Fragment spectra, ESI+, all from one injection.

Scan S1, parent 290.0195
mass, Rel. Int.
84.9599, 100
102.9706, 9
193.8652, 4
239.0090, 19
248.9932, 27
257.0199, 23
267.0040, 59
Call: Not annotated. It comes off at 0.4 min.

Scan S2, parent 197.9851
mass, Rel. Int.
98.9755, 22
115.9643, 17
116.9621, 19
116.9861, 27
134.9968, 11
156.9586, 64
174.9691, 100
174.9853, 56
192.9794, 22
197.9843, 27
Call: Unassigned. It comes off at 0.4 min.

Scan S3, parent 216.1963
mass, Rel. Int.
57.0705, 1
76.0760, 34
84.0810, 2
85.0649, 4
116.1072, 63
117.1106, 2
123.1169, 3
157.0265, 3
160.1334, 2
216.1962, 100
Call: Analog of 4-Hydroxy-1-(2-hydroxyethyl)-2,2,6,6-tetramethylpiperidine (CC1(C)CC(O)CC(C)(C)N1CCO); mass difference +14.0157, +CH2. (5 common, 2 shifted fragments) So [M+H]+ of C12H25NO2. The scaffold is a hypothesis. It comes off at 0.5 min.

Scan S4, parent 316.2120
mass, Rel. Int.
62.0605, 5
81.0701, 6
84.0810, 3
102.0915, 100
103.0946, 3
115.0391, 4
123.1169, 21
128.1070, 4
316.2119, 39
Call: Ion C16H30NO5+, likely [M+H]+ of C16H29NO5; structure open. Class: Fatty Acyls. (p = 0.91). It comes off at 2.1 min.
Structure candidates for C16H29NO5 [M+H]+, most likely first: 11% COC(=O)CCC(=O)OCCN1C(C)(C)CC(O)CC1(C)C; 3% CC1(C)CC(OC(=O)CCCC(=O)O)CC(C)(C)N1CCO (in silico); 3% COC(=O)CCC(=O)OC1CC(C)(C)N(CCO)C(C)(C)C1 (in silico); 83% other

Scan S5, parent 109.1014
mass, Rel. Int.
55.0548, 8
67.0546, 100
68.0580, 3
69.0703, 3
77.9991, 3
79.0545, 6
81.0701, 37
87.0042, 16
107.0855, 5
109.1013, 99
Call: The ion is C8H13+. (p = 1.00). It comes off at 2.7 min.

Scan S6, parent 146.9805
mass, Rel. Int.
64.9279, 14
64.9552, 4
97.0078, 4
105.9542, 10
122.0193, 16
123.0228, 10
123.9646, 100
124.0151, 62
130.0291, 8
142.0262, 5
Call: Unassigned. It comes off at 4.3 min.

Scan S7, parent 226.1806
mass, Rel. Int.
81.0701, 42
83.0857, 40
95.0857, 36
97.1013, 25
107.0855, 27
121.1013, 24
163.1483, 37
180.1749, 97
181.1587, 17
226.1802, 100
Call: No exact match. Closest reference: FA 13:1;O2 ([M+H-H2O]+ 227.1642), shifted by -0.9840 (+HN -O). 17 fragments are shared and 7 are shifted. Ion formula C13H24NO2+. Likely change: O replaced by NH (such as acid to amide). The formula is firmer than the structure. It comes off at 4.3 min.

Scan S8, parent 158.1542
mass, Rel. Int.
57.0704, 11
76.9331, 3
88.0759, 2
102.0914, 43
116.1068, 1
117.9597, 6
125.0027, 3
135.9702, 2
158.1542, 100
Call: Ion C9H20NO+, likely [M+H]+ of C9H19NO; structure open. (p = 0.96). It comes off at 4.6 min.

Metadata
Instrument: Q Exactive
Material: Sigma chemical standard mixture
Method: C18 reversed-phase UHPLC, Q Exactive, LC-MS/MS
Run type: standard
Data set: ONR - Primary - Standards
Tags: metabolomics, ONR, SEED, Standards
MassIVE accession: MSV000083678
